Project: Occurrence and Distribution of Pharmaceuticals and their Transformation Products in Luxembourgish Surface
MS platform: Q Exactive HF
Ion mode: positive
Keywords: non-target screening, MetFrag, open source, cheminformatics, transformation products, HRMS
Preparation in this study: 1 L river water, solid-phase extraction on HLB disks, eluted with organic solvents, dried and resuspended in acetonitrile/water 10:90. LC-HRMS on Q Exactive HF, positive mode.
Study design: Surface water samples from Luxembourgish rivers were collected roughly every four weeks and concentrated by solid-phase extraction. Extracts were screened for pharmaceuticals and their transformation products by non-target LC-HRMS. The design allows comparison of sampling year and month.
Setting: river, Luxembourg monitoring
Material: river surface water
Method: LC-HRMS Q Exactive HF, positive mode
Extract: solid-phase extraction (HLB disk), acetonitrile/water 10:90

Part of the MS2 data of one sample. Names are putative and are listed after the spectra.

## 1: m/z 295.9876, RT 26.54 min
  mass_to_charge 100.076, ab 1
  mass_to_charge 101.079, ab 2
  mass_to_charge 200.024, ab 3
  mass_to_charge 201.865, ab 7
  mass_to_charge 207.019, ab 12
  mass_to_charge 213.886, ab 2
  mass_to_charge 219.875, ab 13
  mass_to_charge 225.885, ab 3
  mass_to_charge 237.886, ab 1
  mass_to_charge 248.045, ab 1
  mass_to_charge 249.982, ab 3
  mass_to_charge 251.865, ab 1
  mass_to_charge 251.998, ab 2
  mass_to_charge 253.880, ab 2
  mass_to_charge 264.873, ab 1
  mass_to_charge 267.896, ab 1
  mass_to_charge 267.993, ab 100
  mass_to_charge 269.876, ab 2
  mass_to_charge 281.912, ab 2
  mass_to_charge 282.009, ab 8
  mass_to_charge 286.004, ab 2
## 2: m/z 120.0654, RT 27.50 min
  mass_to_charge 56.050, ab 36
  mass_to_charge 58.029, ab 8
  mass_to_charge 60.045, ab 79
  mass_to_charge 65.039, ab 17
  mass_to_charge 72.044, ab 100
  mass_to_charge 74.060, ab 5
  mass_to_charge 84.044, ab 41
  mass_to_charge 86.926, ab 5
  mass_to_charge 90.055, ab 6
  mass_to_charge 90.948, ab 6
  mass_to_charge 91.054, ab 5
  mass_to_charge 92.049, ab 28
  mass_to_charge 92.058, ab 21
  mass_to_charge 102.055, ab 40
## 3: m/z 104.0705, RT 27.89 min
  mass_to_charge 56.050, ab 100, annotation C3H6N+ loss of CH4O2
  mass_to_charge 57.034, ab 6, annotation C3H5O+ loss of CH5NO
  mass_to_charge 58.029, ab 1, annotation C2H4NO+ loss of C2H6O
  mass_to_charge 58.065, ab 8, annotation C3H8N+ loss of CH2O2
  mass_to_charge 68.050, ab 2, annotation C4H6N+ loss of 2 H2O
  mass_to_charge 69.034, ab 1, annotation C4H5O+ loss of H2O + NH3
  mass_to_charge 72.044, ab 2
  mass_to_charge 74.060, ab 11, annotation C3H8NO+ loss of CH2O
  mass_to_charge 76.076, ab 2
  mass_to_charge 86.060, ab 7, annotation C4H8NO+ loss of H2O
  mass_to_charge 87.068, ab 2
  mass_to_charge 104.071, ab 21, annotation C4H10NO2+ precursor
## 4: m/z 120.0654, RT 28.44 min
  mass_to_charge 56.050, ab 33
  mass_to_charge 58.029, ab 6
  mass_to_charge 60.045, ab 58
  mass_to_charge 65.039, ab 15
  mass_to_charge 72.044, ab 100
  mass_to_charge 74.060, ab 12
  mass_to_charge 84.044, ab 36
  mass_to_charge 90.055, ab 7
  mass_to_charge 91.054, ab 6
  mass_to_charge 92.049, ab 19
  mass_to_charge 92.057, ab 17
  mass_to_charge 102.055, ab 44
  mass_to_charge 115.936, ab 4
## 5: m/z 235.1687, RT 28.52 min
  mass_to_charge 57.070, ab 6, annotation C4H9+
  mass_to_charge 71.049, ab 1, annotation C4H7O+
  mass_to_charge 81.070, ab 2, annotation C6H9+
  mass_to_charge 93.070, ab 2, annotation C7H9+
  mass_to_charge 95.085, ab 2, annotation C7H11+
  mass_to_charge 99.044, ab 2, annotation C5H7O2+
  mass_to_charge 102.055, ab 3
  mass_to_charge 105.070, ab 2, annotation C8H9+
  mass_to_charge 107.085, ab 2, annotation C8H11+
  mass_to_charge 109.065, ab 1, annotation C7H9O+
  mass_to_charge 109.101, ab 3, annotation C8H13+
  mass_to_charge 119.086, ab 2, annotation C9H11+
  mass_to_charge 121.101, ab 2, annotation C9H13+
  mass_to_charge 133.101, ab 3, annotation C10H13+
  mass_to_charge 147.117, ab 2, annotation C11H15+ loss of C4H8O2
  mass_to_charge 151.075, ab 2, annotation C9H11O2+ loss of C6H12
  mass_to_charge 157.101, ab 1, annotation C12H13+ loss of C3H10O2
  mass_to_charge 160.060, ab 2
  mass_to_charge 161.132, ab 4, annotation C12H17+ loss of C3H6O2
  mass_to_charge 175.112, ab 3, annotation C12H15O+ loss of C3H8O
  mass_to_charge 175.148, ab 4, annotation C13H19+ loss of C2H4O2
  mass_to_charge 179.107, ab 11, annotation C11H15O2+ loss of C4H8
  mass_to_charge 186.993, ab 1
  mass_to_charge 189.127, ab 3, annotation C13H17O+ loss of C2H6O
  mass_to_charge 189.164, ab 3, annotation C14H21+ loss of CH2O2
  mass_to_charge 190.987, ab 1
  mass_to_charge 193.122, ab 1, annotation C12H17O2+ loss of C3H6
  mass_to_charge 195.203, ab 1
  mass_to_charge 199.150, ab 1
  mass_to_charge 207.031, ab 2
  mass_to_charge 217.085, ab 1
  mass_to_charge 217.122, ab 3
  mass_to_charge 217.159, ab 5, annotation C15H21O+ loss of H2O
  mass_to_charge 217.195, ab 3
  mass_to_charge 220.997, ab 1
  mass_to_charge 235.169, ab 100, annotation C15H23O2+ precursor

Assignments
1 (295.9876): No confident match or formula.
2 (120.0654): Unknown.
3 (104.0705): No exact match. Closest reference: threonine, CC(O)C(N)C(=O)O ([M+H]+ 120.0655), shifted by -15.9949 (-O). So [M+H]+ of C4H9NO2. Most simply one oxygen fewer (a deoxy form), position undetermined. The link is tentative.
4 (120.0654): Not annotated.
5 (235.1687): The ion is C15H23O2+.
